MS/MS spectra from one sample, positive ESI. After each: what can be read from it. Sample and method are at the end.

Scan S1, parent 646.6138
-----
264.268(100)
646.613(68) = C42H80NO3+ precursor
252.268(24)
282.278(12)
95.086(7) = C7H11+
628.601(7)
81.070(6) = C6H9+
56.050(5) = C3H6N+
67.055(5) = C5H7+
82.066(5) = C5H8N+
109.101(4)
83.086(3)
69.071(3)
121.101(3)
93.070(3)
-----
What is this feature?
Head-group and chain ions give ceramide: Cer 18:1;O2/24:2, C42H79NO3, [M+H]+. Elutes at 1180 s.

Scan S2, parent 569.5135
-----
313.274(100) = C19H37O3+
551.502(53)
57.071(20) = C4H9+
71.086(16) = C5H11+
95.086(13) = C7H11+
85.102(12) = C6H13+
81.071(9) = C6H9+
109.101(7) = C8H13+
83.086(7) = C6H11+
285.298(6)
284.295(5)
69.071(5) = C5H9+
67.055(4) = C5H7+
97.102(4) = C7H13+
123.117(4)
57.034(4)
-----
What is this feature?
C35H69O5+; most likely C35H68O5 as [M+H]+. No structure assigned. Elutes at 1180 s.

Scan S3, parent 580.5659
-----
562.556(100) = C37H72NO2+ loss of H2O
264.269(77) = C18H34N+
278.284(28)
70.999(24)
57.071(12) = C4H9+
95.086(12) = C7H11+
71.086(9) = C5H11+
282.279(9)
81.071(9) = C6H9+
252.269(8) = C17H34N+
97.102(8) = C7H13+
69.071(8) = C5H9+
83.086(5) = C6H11+
67.055(4) = C5H7+
562.470(4)
544.542(3)
85.102(3)
-----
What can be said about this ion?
Level 3: Cer 37:1;O2 | C37H73NO3 | [M+H]+. Elutes at 1181 s.

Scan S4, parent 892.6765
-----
184.073(100)
892.679(42) = C52H95NO8P+ precursor
86.097(15) = C5H12N+
125.000(7) = C2H6O4P+
-----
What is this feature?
Lipid PC 44:5 (C52H94NO8P, [M+H]+); chains and positions are not fixed. Elutes at 1183 s.

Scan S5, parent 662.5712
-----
341.305(100) = C21H41O3+
287.237(33)
645.545(25)
361.273(18)
95.086(15) = C7H11+
57.071(15) = C4H9+
269.226(14)
203.179(13) = C15H23+
71.086(13) = C5H11+
81.071(13) = C6H9+
119.086(10) = C9H11+
85.102(10) = C6H13+
662.571(10) = C41H76NO5+ precursor
67.055(10) = C5H7+
133.101(9) = C10H13+
91.055(9) = C7H7+
627.534(8)
105.070(8) = C8H9+
109.102(8) = C8H13+
121.101(7) = C9H13+
93.070(6) = C7H9+
79.055(6) = C6H7+
131.086(6) = C10H11+
83.086(5) = C6H11+
69.071(5) = C5H9+
171.117(5) = C13H15+
97.102(5) = C7H13+
107.086(5) = C8H11+
-----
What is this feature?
Head-group and chain ions give diacylglycerol: DG 18:0_20:4, C41H72O5, [M+NH4]+. Elutes at 1183 s.

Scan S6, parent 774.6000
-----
633.582(100) = C41H77O4+
184.073(92)
774.608(84) = C43H85NO8P+ precursor
95.086(37) = C7H11+
81.071(29) = C6H9+
57.071(28) = C4H9+
71.086(24) = C5H11+
83.086(23) = C6H11+
97.102(22) = C7H13+
69.071(21) = C5H9+
109.102(21) = C8H13+
85.102(17) = C6H13+
67.055(15) = C5H7+
86.097(11) = C5H12N+
123.117(10) = C9H15+
55.055(9) = C4H7+
111.117(9) = C8H15+
121.101(7) = C9H13+
135.117(6) = C10H15+
336.326(6)
125.000(5) = C2H6O4P+
137.132(4)
107.086(3)
149.132(3)
93.070(3)
-----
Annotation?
Composition C43H85NO8P+; not identified further. Elutes at 1185 s.

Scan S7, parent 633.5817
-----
633.582(100) = C41H77O4+ precursor
95.086(18) = C7H11+
57.071(17) = C4H9+
81.071(15) = C6H9+
69.071(14) = C5H9+
71.086(13) = C5H11+
83.086(12) = C6H11+
97.102(10) = C7H13+
109.102(9) = C8H13+
67.055(9) = C5H7+
85.102(8) = C6H13+
55.055(6) = C4H7+
123.117(3) = C9H15+
111.117(3) = C8H15+
135.117(3) = C10H15+
121.101(3) = C9H13+
93.070(2) = C7H9+
70.966(2)
107.086(2) = C8H11+
79.055(1) = C6H7+
149.132(1) = C11H17+
137.132(1) = C10H17+
293.285(1)
85.065(1)
70.970(1)
-----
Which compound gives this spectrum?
Tentative composition C41H77O4+. Elutes at 1188 s.

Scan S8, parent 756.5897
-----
756.590(100) = C43H83NO7P+ precursor
392.292(41) = C24H40O4+•
365.305(40)
95.086(30) = C7H11+
81.071(28) = C6H9+
367.320(20)
390.276(20) = C24H38O4+•
69.071(20) = C5H9+
67.055(19) = C5H7+
83.086(18) = C6H11+
615.571(18)
109.102(17) = C8H13+
97.102(15) = C7H13+
294.315(13)
93.070(11) = C7H9+
121.101(10) = C9H13+
57.070(10) = C4H9+
55.055(10) = C4H7+
107.086(8) = C8H11+
79.055(7) = C6H7+
135.117(7) = C10H15+
488.313(7)
123.117(6) = C9H15+
97.065(6) = C6H9O+
57.034(6) = C3H5O+
71.086(5) = C5H11+
69.034(5) = C4H5O+
91.055(4) = C7H7+
-----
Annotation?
Composition C43H83NO7P+; not identified further. Elutes at 1189 s.

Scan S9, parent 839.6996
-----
184.073(100)
839.704(28) = C49H96N2O6P+ precursor
86.097(13) = C5H12N+
125.000(6) = C2H6O4P+
-----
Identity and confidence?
Lipid: SM 44:3;O2 (C49H95N2O6P, [M+H]+). Elutes at 1189 s.

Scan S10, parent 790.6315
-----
184.073(100)
185.077(15)
86.097(13) = C5H12N+
125.000(6) = C2H6O4P+
606.554(4)
60.082(3)
-----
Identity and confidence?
PC 36:0, C44H88NO8P, [M+H]+; phosphatidylcholine by its class-specific fragments. Elutes at 1190 s.

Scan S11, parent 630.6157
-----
264.269(100) = C18H34N+
630.618(86) = C42H80NO2+ precursor
282.279(15)
252.268(12)
82.066(3)
95.086(3)
612.608(3)
-----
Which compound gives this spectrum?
Composition C42H80NO2+; not identified further. Elutes at 1190 s.

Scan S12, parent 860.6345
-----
675.629(100) = C44H83O4+
860.634(40) = C47H91NO10P+ precursor
95.088(19)
81.072(14)
71.088(11)
109.104(10)
97.104(9)
69.072(9)
85.104(9)
83.088(9)
184.077(7)
67.057(7)
313.273(7)
121.104(7)
352.284(6)
425.399(6)
135.120(5)
95.081(5)
663.625(5)
111.120(5)
81.067(5)
264.269(5) = C18H34N+
71.084(4)
69.068(4)
123.120(4)
411.385(4)
67.053(3)
83.083(3)
-----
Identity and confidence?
[M+H]+ of PS 41:1, C47H90NO10P (rule-based lipid annotation). Elutes at 1191 s.

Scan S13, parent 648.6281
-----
264.269(100) = C18H34N+
630.618(71) = C42H80NO2+ loss of H2O
282.279(12) = C18H36NO+
252.269(10) = C17H34N+
648.625(4) = C42H82NO3+ precursor
612.609(3)
-----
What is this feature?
ceramide; Cer 18:1;O2/24:1; C42H81NO3; [M+H]+. Elutes at 1191 s.

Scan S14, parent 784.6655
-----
184.073(100)
264.268(55)
265.272(52)
768.662(44)
266.276(17)
606.609(15)
86.097(13)
339.289(9)
367.321(9) = C23H43O3+
283.283(7)
252.268(7)
253.272(6)
282.279(6) = C18H36NO+
624.620(5)
125.000(5)
95.086(4) = C7H11+
605.605(4) = C44H77+
357.300(3)
83.086(3)
341.305(3)
69.071(3)
385.334(3)
81.071(3)
-----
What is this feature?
Level 3: HexCer 18:1;O2/22:0 | C46H89NO8 | [M+H]+. Elutes at 1192 s.

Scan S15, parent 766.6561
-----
264.269(100) = C18H34N+
766.656(53) = C46H88NO7+ precursor
252.268(12)
282.279(9)
-----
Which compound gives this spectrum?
C46H88NO7+; most likely C46H89NO8 as [M+H-H2O]+. No structure assigned. Elutes at 1192 s.

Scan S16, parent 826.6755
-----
808.666(100) = C48H90NO8+ loss of H2O
264.269(96) = C18H34N+
262.253(88) = C18H32N+
646.613(44) = C42H80NO3+
252.268(19)
250.253(17)
184.073(11)
628.602(9)
280.263(9)
826.668(8)
282.279(8)
95.086(8) = C7H11+
81.071(8) = C6H9+
664.624(7) = C42H82NO4+
67.055(5) = C5H7+
121.101(5) = C9H13+
109.101(5) = C8H13+
83.086(4)
135.117(4)
69.071(4)
93.070(4)
82.066(4)
79.055(3)
97.102(3)
290.284(3)
-----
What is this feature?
Lipid HexCer 42:2;O3 (C48H91NO9, [M+H]+); chains and positions are not fixed. Elutes at 1194 s.

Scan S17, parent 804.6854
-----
184.073(100)
642.630(84)
641.627(23) = C44H81O2+
624.619(22)
284.295(16) = C18H38NO+
285.298(16)
266.284(15) = C18H36N+
60.045(15) = C2H6NO+
267.288(15)
86.097(11) = C5H12N+
81.070(9) = C6H9+
640.622(9)
95.086(9) = C7H11+
70.959(9)
623.618(8)
83.086(6) = C6H11+
109.102(6) = C8H13+
97.102(5) = C7H13+
286.302(5)
786.661(5)
125.000(5) = C2H6O4P+
60.082(5) = C3H10N+
69.071(4)
622.611(4)
67.055(4)
264.269(4)
268.292(3)
265.273(3)
-----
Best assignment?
[M+H]+ of PC O-38:0, C46H94NO7P (rule-based lipid annotation). Elutes at 1194 s.

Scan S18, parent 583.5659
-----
565.556(100) = C37H73O3+ loss of H2O
341.305(87)
57.071(45) = C4H9+
71.086(40) = C5H11+
85.102(26) = C6H13+
57.034(16) = C3H5O+
95.086(15) = C7H11+
313.273(13)
369.336(12)
75.045(8) = C3H7O2+
83.086(5) = C6H11+
81.071(4) = C6H9+
266.335(4)
281.158(4)
215.911(3)
83.943(3)
248.243(3)
354.251(3)
122.101(3)
-----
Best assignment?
Composition C37H75O4+; not identified further. Elutes at 1195 s.

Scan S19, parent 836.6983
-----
819.685(100)
264.269(73) = C18H34N+
652.538(62)
265.272(44)
290.284(44) = C20H36N+
291.288(31)
657.637(26) = C48H81+
262.253(22)
95.086(15) = C7H11+
81.071(13) = C6H9+
263.256(12)
67.055(12) = C5H7+
71.086(9) = C5H11+
79.055(8) = C6H7+
184.073(8)
675.650(8)
252.269(8) = C17H34N+
282.280(8) = C18H36NO+
93.070(8) = C7H9+
109.102(7) = C8H13+
651.534(6)
105.070(6) = C8H9+
85.102(6) = C6H13+
83.086(5) = C6H11+
69.071(5) = C5H9+
107.086(5) = C8H11+
119.086(5) = C9H11+
308.296(5) = C20H38NO+
-----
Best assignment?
hexosylceramide; HexCer 44:3;O2; C50H93NO8; [M+H]+. Only the total of carbons and double bonds is known. Elutes at 1196 s.

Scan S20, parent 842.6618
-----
184.073(100)
185.077(22)
86.097(14) = C5H12N+
186.078(8)
125.000(7) = C2H6O4P+
60.082(3)
659.596(3)
-----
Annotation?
Level 3: PC 40:2 | C48H92NO8P | [M+H]+. Elutes at 1196 s.

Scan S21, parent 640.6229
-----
640.624(100) = C40H82NO4+ precursor
284.295(28) = C18H38NO+
266.284(26) = C18H36N+
622.613(18)
60.045(15) = C2H6NO+
95.086(9) = C7H11+
81.071(8) = C6H9+
83.086(6) = C6H11+
69.071(6) = C5H9+
97.102(5) = C7H13+
67.055(5) = C5H7+
109.102(5) = C8H13+
254.284(5) = C17H36N+
604.603(3) = C40H78NO2+ loss of 2 H2O
57.071(3) = C4H9+
70.066(3) = C4H8N+
111.117(3) = C8H15+
55.055(2) = C4H7+
71.086(2) = C5H11+
123.117(2) = C9H15+
70.976(2)
356.352(2) = C22H46NO2+
85.102(1) = C6H13+
574.591(1)
-----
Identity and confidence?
Composition C40H82NO4+; not identified further. Elutes at 1197 s.

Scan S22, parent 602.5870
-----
264.269(100) = C18H34N+
602.587(97) = C40H76NO2+ precursor
282.279(10)
252.269(10) = C17H34N+
-----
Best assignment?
Composition C40H76NO2+; not identified further. Elutes at 1197 s.

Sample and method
Species: Mus musculus
Instrument: Q Exactive
Sample metadata: genotype: wild type; method: reverse phase LC, Q Exactive, positive mode; material: whole brain; extract: chloroform lipid extract, 3x diluted
Data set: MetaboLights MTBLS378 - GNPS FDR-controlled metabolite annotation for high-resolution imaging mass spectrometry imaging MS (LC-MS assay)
